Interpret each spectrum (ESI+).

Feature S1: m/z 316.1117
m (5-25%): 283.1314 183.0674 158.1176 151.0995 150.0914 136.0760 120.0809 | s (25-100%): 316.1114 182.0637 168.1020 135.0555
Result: The ion is C16H18N3O2S+. Class: Benzimidazoles. Estimated probability 1.00. Elutes at 160 s.
Peaks:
- 120.0809 = C8H10N+
- 135.0555 = C7H7N2O+
- 136.0760 = C8H10NO+
- 150.0914 = C9H12NO+
- 151.0995 = C9H13NO+•
- 168.1020 = C9H14NO2+
- 182.0637 = C9H12NOS+
- 283.1314 = C16H17N3O2+•
- 316.1114 = C16H18N3O2S+ precursor

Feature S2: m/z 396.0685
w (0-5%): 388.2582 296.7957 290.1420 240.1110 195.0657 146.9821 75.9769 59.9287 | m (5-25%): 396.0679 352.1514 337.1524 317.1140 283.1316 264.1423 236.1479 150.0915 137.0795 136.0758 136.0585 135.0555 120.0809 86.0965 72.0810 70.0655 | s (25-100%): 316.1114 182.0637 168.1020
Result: Likely formula C16H17N3O5S2 ([M+H]+, ion C16H18N3O5S2+). Estimated probability 0.92. Elutes at 160 s.
Peaks:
- 70.0655 = C4H8N+
- 72.0810 = C4H10N+
- 86.0965 = C5H12N+
- 120.0809 = C8H10N+
- 135.0555 = C7H7N2O+
- 136.0758 = C8H10NO+
- 150.0915 = C9H12NO+
- 168.1020 = C9H14NO2+
- 182.0637 = C9H12NOS+
- 195.0657 = C10H11O4+
- 283.1316 = C16H17N3O2+•
- 316.1114 = C16H18N3O2S+ (SO3 lost)
- 396.0679 = C16H18N3O5S2+ precursor
Ranked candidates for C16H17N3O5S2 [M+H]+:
- COc1c(C)cnc(CSc2nc3ccc(OS(=O)(=O)O)cc3[nH]2)c1C (in silico): 0.22
- something else: 0.78

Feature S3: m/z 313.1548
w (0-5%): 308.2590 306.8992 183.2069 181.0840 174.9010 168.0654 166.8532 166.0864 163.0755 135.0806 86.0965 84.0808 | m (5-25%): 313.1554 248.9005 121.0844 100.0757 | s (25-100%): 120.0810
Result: [M+H]+ of C18H20N2O3: Phe-Phe, NC(Cc1ccccc1)C(=O)NC(Cc1ccccc1)C(=O)O, or an isomer much like it. Class: Carboxylic acids and derivatives. Estimated probability 0.90. Elutes at 166 s.
Peaks:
- 86.0965 = C5H12N+
- 100.0757 = C5H10NO+
- 120.0810 = C8H10N+
- 135.0806 = C9H11O+
- 163.0755 = C10H11O2+
- 166.0864 = C9H12NO2+
- 168.0654 = C8H10NO3+
- 313.1554 = C18H21N2O3+ precursor
Ranked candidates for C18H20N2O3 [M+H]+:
- Phe-Phe, NC(Cc1ccccc1)C(=O)NC(Cc1ccccc1)C(=O)O: 0.90
- something else: 0.10

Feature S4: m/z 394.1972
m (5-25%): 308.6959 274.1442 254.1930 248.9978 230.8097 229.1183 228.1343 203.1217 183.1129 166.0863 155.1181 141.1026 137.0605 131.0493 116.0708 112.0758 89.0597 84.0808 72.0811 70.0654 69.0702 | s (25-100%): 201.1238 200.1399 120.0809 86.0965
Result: Likely formula C19H27N3O6 ([M+H]+, ion C19H28N3O6+). Class: Polypeptides. Estimated probability 0.93. Elutes at 169 s.
Peaks:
- 69.0702 = C5H9+
- 70.0654 = C4H8N+
- 72.0811 = C4H10N+
- 84.0808 = C5H10N+
- 86.0965 = C5H12N+
- 89.0597 = C4H9O2+
- 112.0758 = C6H10NO+
- 116.0708 = C5H10NO2+
- 120.0809 = C8H10N+
- 131.0493 = C9H7O+
- 137.0605 = C8H9O2+
- 141.1026 = C7H13N2O+
- 155.1181 = C8H15N2O+
- 166.0863 = C9H12NO2+
- 183.1129 = C9H15N2O2+
- 200.1399 = C9H18N3O2+
- 201.1238 = C9H17N2O3+
- 228.1343 = C10H18N3O3+
- 229.1183 = C10H17N2O4+
- 274.1442 = C16H20NO3+
Ranked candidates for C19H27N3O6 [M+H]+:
- Asp-Ile-Phe, CCC(C)C(NC(=O)C(N)CC(=O)O)C(=O)NC(Cc1ccccc1)C(=O)O: 0.52
- Asp-Leu-Phe, CC(C)CC(NC(=O)C(N)CC(=O)O)C(=O)NC(Cc1ccccc1)C(=O)O: 0.07
- something else: 0.41

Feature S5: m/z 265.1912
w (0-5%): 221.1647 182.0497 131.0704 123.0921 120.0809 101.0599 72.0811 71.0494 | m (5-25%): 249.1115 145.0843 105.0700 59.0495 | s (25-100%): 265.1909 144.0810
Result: The ion is C15H25N2O2+. Estimated probability 0.91. Elutes at 170 s.
Peaks:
- 59.0495 = C3H7O+
- 101.0599 = C5H9O2+
- 105.0700 = C8H9+
- 144.0810 = C10H10N+
- 265.1909 = C15H25N2O2+ precursor

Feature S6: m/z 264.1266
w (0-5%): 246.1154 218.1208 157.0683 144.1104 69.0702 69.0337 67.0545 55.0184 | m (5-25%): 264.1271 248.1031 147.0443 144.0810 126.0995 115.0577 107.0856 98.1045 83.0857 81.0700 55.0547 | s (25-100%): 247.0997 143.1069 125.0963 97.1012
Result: Likely formula C11H21NO4S ([M+H]+, ion C11H22NO4S+). Class: Carboxylic acids and derivatives. Estimated probability 0.99. Elutes at 173 s.
Peaks:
- 55.0184 = C3H3O+
- 55.0547 = C4H7+
- 69.0337 = C4H5O+
- 69.0702 = C5H9+
- 81.0700 = C6H9+
- 83.0857 = C6H11+
- 97.1012 = C7H13+
- 107.0856 = C8H11+
- 115.0577 = C6H11S+
- 125.0963 = C8H13O+
- 143.1069 = C8H15O2+
- 144.0810 = C10H10N+
- 157.0683 = C8H13OS+
- 246.1154 = C11H20NO3S+ (H2O lost)
- 247.0997 = C11H19O4S+ (NH3 lost)
- 264.1271 = C11H22NO4S+ precursor
Ranked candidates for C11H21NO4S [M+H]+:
- CCCCCC(CC(=O)O)SCC(N)C(=O)O (in silico): 0.15
- something else: 0.85

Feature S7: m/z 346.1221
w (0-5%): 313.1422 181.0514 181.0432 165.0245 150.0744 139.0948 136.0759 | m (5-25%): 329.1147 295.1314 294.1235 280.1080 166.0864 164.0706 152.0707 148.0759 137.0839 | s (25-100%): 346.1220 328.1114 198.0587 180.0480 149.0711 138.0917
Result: The ion is C17H20N3O3S+. Class: Benzimidazoles. Estimated probability 1.00. Elutes at 178 s.
Peaks:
- 138.0917 = C8H12NO+
- 148.0759 = C9H10NO+
- 149.0711 = C8H9N2O+
- 152.0707 = C8H10NO2+
- 164.0706 = C9H10NO2+
- 166.0864 = C9H12NO2+
- 180.0480 = C9H10NOS+
- 181.0432 = C8H9N2OS+
- 198.0587 = C9H12NO2S+
- 280.1080 = C16H14N3O2+ (CH6OS lost)
- 294.1235 = C17H16N3O2+ (H4OS lost)
- 328.1114 = C17H18N3O2S+ (H2O lost)
- 346.1220 = C17H20N3O3S+ precursor

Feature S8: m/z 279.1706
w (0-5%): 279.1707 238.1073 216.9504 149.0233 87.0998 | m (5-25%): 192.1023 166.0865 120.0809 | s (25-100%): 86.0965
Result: Level 2: H-Leu-Phe-OH | C15H22N2O3 | [M+H]+ | CC(C)CC(N)C(=O)NC(Cc1ccccc1)C(=O)O Regioisomers cannot be ruled out by MS2. Class: Carboxylic acids and derivatives. Elutes at 178 s.
Peaks:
- 86.0965 = C5H12N+
- 120.0809 = C8H10N+
- 166.0865 = C9H12NO2+
- 279.1707 = C15H23N2O3+ precursor

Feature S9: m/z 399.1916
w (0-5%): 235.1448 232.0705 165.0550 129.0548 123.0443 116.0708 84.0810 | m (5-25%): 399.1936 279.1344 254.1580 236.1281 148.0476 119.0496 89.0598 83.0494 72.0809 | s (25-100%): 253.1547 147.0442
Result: Likely formula C22H26N2O5 ([M+H]+, ion C22H27N2O5+). Class: Cinnamic acids and derivatives. Estimated probability 0.93. Elutes at 181 s.
Peaks:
- 72.0809 = C4H10N+
- 83.0494 = C5H7O+
- 84.0810 = C5H10N+
- 119.0496 = C8H7O+
- 123.0443 = C7H7O2+
- 147.0442 = C9H7O2+
- 236.1281 = C13H18NO3+
- 253.1547 = C13H21N2O3+
- 279.1344 = C14H19N2O4+
- 399.1936 = C22H27N2O5+ precursor
Ranked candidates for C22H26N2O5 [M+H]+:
- O=C(C=Cc1ccc(O)cc1)NCCCCNC(=O)CCc1ccc(O)c(O)c1 (in silico): 0.17
- something else: 0.83

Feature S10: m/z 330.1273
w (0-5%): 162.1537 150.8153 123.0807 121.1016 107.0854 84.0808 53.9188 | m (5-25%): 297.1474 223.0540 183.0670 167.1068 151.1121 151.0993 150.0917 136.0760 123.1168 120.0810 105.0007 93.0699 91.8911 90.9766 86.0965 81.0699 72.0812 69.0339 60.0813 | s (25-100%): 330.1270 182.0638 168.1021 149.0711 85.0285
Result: [M+H]+ of C17H19N3O2S. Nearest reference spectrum Ufiprazole, COc1ccc2nc(SCc3ncc(C)c(OC)c3C)[nH]c2c1; the fit is partial, so an isomer is as likely. Belongs to Benzimidazoles. Elutes at 189 s.
Peaks:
- 120.0810 = C8H10N+
- 136.0760 = C8H10NO+
- 149.0711 = C8H9N2O+
- 150.0917 = C9H12NO+
- 151.0993 = C9H13NO+•
- 168.1021 = C9H14NO2+
- 182.0638 = C9H12NOS+
- 297.1474 = C17H19N3O2+•
- 330.1270 = C17H20N3O2S+ precursor

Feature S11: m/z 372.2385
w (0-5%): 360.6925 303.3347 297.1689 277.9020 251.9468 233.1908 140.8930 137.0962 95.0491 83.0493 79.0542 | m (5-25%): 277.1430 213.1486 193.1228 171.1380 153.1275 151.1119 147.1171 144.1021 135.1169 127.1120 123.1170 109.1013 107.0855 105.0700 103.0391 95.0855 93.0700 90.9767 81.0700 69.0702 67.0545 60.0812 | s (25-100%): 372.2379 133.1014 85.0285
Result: [M+H]+ of CAR 12:2;O2, C19H33NO6 (rule-based lipid annotation). Elutes at 192 s.
Peaks:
- 60.0812 = C3H10N+
- 67.0545 = C5H7+
- 69.0702 = C5H9+
- 79.0542 = C6H7+
- 81.0700 = C6H9+
- 83.0493 = C5H7O+
- 85.0285 = C4H5O2+
- 93.0700 = C7H9+
- 95.0491 = C6H7O+
- 95.0855 = C7H11+
- 103.0391 = C4H7O3+
- 105.0700 = C8H9+
- 107.0855 = C8H11+
- 109.1013 = C8H13+
- 123.1170 = C9H15+
- 127.1120 = C8H15O+
- 133.1014 = C10H13+
- 135.1169 = C10H15+
- 137.0962 = C9H13O+
- 144.1021 = C7H14NO2+
- 147.1171 = C11H15+
- 151.1119 = C10H15O+
- 153.1275 = C10H17O+
- 171.1380 = C10H19O2+
- 193.1228 = C12H17O2+
- 213.1486 = C12H21O3+
- 233.1908 = C16H25O+
- 277.1430 = C16H21O4+ (C3H13NO2 lost)
- 297.1689 = C16H25O5+ (C3H9NO lost)
- 372.2379 = C19H34NO6+ precursor

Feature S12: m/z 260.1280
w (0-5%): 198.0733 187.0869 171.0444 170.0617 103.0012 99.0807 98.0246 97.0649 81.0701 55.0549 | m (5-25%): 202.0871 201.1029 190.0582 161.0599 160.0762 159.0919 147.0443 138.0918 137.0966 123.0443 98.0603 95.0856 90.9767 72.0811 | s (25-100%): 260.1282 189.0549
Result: Likely formula C15H17NO3 ([M+H]+, ion C15H18NO3+). Estimated probability 0.93. Elutes at 200 s.
Peaks:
- 55.0549 = C4H7+
- 72.0811 = C4H10N+
- 81.0701 = C6H9+
- 95.0856 = C7H11+
- 97.0649 = C6H9O+
- 98.0246 = C4H4NO2+
- 98.0603 = C5H8NO+
- 123.0443 = C7H7O2+
- 137.0966 = C9H13O+
- 138.0918 = C8H12NO+
- 147.0443 = C9H7O2+
- 160.0762 = C10H10NO+
- 161.0599 = C10H9O2+ (C5H9NO lost)
- 171.0444 = C11H7O2+ (C4H11NO lost)
- 189.0549 = C11H9O3+ (C4H9N lost)
- 202.0871 = C12H12NO2+ (C3H6O lost)
- 260.1282 = C15H18NO3+ precursor
Ranked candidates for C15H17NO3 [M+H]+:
- O=C(C=CC=Cc1ccc(O)c(O)c1)N1CCCC1 (in silico): 0.17
- something else: 0.83

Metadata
Organism or sample type: Homo sapiens
MS platform: Q Exactive
Study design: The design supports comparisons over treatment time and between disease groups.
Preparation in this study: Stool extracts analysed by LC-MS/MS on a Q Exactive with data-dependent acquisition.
This injection: time: week 14; material: feces; clinical group: Crohn's disease
Dataset: Untargeted Metabolomics Samples UCSD
